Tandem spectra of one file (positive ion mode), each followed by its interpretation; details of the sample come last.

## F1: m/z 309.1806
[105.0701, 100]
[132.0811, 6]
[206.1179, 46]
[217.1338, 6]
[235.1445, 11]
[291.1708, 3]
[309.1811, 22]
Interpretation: C16H25N2O4+; most likely C16H24N2O4 as [M+H]+. No structure assigned. Eluted at 2.9 min.
Annotated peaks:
  m/z 105.0701 C8H9+
  m/z 132.0811 C9H10N+ loss of C7H15NO4
  m/z 206.1179 C12H16NO2+ loss of C4H9NO2
  m/z 217.1338 C13H17N2O+ loss of C3H8O3
  m/z 235.1445 C13H19N2O2+ loss of C3H6O2
  m/z 309.1811 precursor
Structure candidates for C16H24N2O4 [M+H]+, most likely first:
  CCOC(=O)CNCc1cccc(CNCC(=O)OCC)c1 (14%)
  CC(CNCc1cccc(CNCC(C)C(=O)O)c1)C(=O)O (in silico) (5%)
  not listed (81%)

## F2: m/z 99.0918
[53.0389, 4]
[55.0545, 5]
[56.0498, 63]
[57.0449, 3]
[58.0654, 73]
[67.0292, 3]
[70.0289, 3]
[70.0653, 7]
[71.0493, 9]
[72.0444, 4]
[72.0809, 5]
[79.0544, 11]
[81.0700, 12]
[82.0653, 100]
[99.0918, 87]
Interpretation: Composition C5H11N2+; not identified further. Eluted at 2.5 min.
Annotated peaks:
  m/z 55.0545 C4H7+ loss of CH4N2
  m/z 56.0498 C3H6N+ loss of C2H5N
  m/z 58.0654 C3H8N+ loss of C2H3N
  m/z 70.0653 C4H8N+ loss of CH3N
  m/z 72.0809 C4H10N+ loss of HCN
  m/z 82.0653 C5H8N+ loss of NH3
  m/z 99.0918 precursor

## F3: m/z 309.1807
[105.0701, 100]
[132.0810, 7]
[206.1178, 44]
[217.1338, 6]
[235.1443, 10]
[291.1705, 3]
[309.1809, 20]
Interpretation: C16H25N2O4+; most likely C16H24N2O4 as [M+H]+. No structure assigned. Eluted at 2.4 min.
Annotated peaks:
  m/z 105.0701 C8H9+
  m/z 132.0810 C9H10N+ loss of C7H15NO4
  m/z 206.1178 C12H16NO2+ loss of C4H9NO2
  m/z 217.1338 C13H17N2O+ loss of C3H8O3
  m/z 235.1443 C13H19N2O2+ loss of C3H6O2
  m/z 309.1809 precursor
Structure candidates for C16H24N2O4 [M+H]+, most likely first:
  CCOC(=O)CNCc1cccc(CNCC(=O)OCC)c1 (14%)
  CC(CNCc1cccc(CNCC(C)C(=O)O)c1)C(=O)O (in silico) (5%)
  not listed (81%)

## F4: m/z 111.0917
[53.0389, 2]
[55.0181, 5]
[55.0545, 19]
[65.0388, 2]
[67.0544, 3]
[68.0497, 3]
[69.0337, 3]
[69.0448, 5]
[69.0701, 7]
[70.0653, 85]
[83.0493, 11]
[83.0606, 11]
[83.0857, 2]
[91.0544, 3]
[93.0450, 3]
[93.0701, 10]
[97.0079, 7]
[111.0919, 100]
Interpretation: Composition C6H11N2+; not identified further. Eluted at 2.9 min.
Annotated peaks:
  m/z 55.0545 C4H7+ loss of C2H4N2
  m/z 69.0448 C3H5N2+ loss of C3H6
  m/z 69.0701 C5H9+ loss of CH2N2
  m/z 70.0653 C4H8N+ loss of C2H3N
  m/z 83.0606 C4H7N2+ loss of C2H4
  m/z 111.0919 precursor

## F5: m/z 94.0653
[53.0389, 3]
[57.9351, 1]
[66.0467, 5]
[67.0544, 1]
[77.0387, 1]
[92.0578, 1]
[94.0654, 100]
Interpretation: Composition C6H8N+; not identified further. Likely class: Benzene and substituted derivatives. Eluted at 3.1 min.
Annotated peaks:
  m/z 53.0389 C4H5+ loss of C2H3N
  m/z 67.0544 C5H7+ loss of HCN
  m/z 77.0387 C6H5+ loss of NH3
  m/z 94.0654 precursor

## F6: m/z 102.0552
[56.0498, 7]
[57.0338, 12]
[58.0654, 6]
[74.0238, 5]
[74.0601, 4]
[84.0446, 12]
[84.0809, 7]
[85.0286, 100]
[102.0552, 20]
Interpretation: Composition C4H8NO2+; not identified further. Eluted at 2.5 min.
Annotated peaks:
  m/z 56.0498 C3H6N+ loss of CH2O2
  m/z 57.0338 C3H5O+ loss of CH3NO
  m/z 58.0654 C3H8N+ loss of CO2
  m/z 74.0238 C2H4NO2+ loss of C2H4
  m/z 84.0446 C4H6NO+ loss of H2O
  m/z 85.0286 C4H5O2+ loss of NH3
  m/z 102.0552 precursor

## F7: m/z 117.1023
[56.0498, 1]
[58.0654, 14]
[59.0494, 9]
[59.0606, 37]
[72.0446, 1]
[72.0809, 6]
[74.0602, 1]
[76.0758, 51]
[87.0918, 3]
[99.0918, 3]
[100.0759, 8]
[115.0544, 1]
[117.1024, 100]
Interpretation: Composition C5H13N2O+; not identified further. Eluted at 2.5 min.
Annotated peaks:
  m/z 58.0654 C3H8N+ loss of C2H5NO
  m/z 59.0494 C3H7O+ loss of C2H6N2
  m/z 59.0606 C2H7N2+ loss of C3H6O
  m/z 72.0809 C4H10N+ loss of CH3NO
  m/z 76.0758 C3H10NO+ loss of C2H3N
  m/z 87.0918 C4H11N2+ loss of CH2O
  m/z 99.0918 C5H11N2+ loss of H2O
  m/z 100.0759 C5H10NO+ loss of NH3
  m/z 117.1024 precursor

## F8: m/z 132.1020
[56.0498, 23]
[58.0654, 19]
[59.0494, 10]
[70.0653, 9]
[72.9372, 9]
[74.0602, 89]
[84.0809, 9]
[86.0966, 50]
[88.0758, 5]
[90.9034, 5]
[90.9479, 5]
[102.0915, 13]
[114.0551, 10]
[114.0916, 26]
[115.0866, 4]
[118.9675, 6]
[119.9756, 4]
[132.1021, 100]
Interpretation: Composition C6H14NO2+; not identified further. Eluted at 2.5 min.
Annotated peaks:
  m/z 56.0498 C3H6N+ loss of C3H8O2
  m/z 58.0654 C3H8N+ loss of C3H6O2
  m/z 59.0494 C3H7O+ loss of C3H7NO
  m/z 70.0653 C4H8N+ loss of C2H6O2
  m/z 74.0602 C3H8NO+ loss of C3H6O
  m/z 84.0809 C5H10N+ loss of CH4O2
  m/z 86.0966 C5H12N+ loss of CH2O2
  m/z 88.0758 C4H10NO+ loss of C2H4O
  m/z 102.0915 C5H12NO+ loss of CH2O
  m/z 114.0916 C6H12NO+ loss of H2O
  m/z 132.1021 precursor

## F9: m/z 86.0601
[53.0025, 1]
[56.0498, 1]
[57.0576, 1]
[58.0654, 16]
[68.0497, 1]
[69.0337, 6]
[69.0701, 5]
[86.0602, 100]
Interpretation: Composition C4H8NO+; not identified further. Eluted at 2.6 min.
Annotated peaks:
  m/z 56.0498 C3H6N+ loss of CH2O
  m/z 58.0654 C3H8N+ loss of CO
  m/z 68.0497 C4H6N+ loss of H2O
  m/z 69.0337 C4H5O+ loss of NH3
  m/z 86.0602 precursor

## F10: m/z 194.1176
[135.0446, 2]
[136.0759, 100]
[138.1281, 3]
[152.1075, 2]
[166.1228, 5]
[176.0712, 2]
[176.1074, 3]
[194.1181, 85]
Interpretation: C11H16NO2+; most likely C11H15NO2 as [M+H]+. No structure assigned. Eluted at 3.1 min.
Annotated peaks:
  m/z 136.0759 C8H10NO+ loss of C3H6O
  m/z 166.1228 C10H16NO+ loss of CO
  m/z 194.1181 precursor
Structure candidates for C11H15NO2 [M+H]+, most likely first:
  CC(=O)CC(C)Nc1ccc(O)cc1 (19%)
  not listed (81%)

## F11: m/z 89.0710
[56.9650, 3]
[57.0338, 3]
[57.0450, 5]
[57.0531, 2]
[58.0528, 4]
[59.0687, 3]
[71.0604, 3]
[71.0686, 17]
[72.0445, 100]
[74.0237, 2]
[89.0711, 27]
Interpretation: Composition C3H9N2O+; not identified further. Eluted at 2.6 min.
Annotated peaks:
  m/z 57.0450 C2H5N2+ loss of CH4O
  m/z 72.0445 C3H6NO+ loss of NH3
  m/z 89.0711 precursor

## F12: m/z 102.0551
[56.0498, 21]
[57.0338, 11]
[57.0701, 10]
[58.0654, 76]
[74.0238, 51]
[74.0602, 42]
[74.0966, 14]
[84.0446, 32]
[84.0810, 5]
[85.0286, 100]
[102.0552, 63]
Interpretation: C4H8NO2+; most likely C4H7NO2 as [M+H]+. No structure assigned. Eluted at 2.8 min.
Annotated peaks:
  m/z 56.0498 C3H6N+ loss of CH2O2
  m/z 57.0338 C3H5O+ loss of CH3NO
  m/z 58.0654 C3H8N+ loss of CO2
  m/z 74.0238 C2H4NO2+ loss of C2H4
  m/z 74.0602 C3H8NO+ loss of CO
  m/z 84.0446 C4H6NO+ loss of H2O
  m/z 85.0286 C4H5O2+ loss of NH3
  m/z 102.0552 precursor
Structure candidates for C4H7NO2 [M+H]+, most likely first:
  Homoserine lactone, NC1CCOC1=O (13%)
  4-aminooxolan-2-one, NC1COC(=O)C1 (4%)
  Acetoacetamide, CC(=O)CC(N)=O (3%)
  5-aminooxolan-2-one, NC1CCC(=O)O1 (3%)
  not listed (77%)

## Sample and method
MS platform: Q Exactive HF
This injection: extract: solid-phase extraction (HLB disk), acetonitrile/water 10:90; material: river surface water; setting: river, Luxembourg monitoring; method: LC-HRMS Q Exactive HF, positive mode
Project: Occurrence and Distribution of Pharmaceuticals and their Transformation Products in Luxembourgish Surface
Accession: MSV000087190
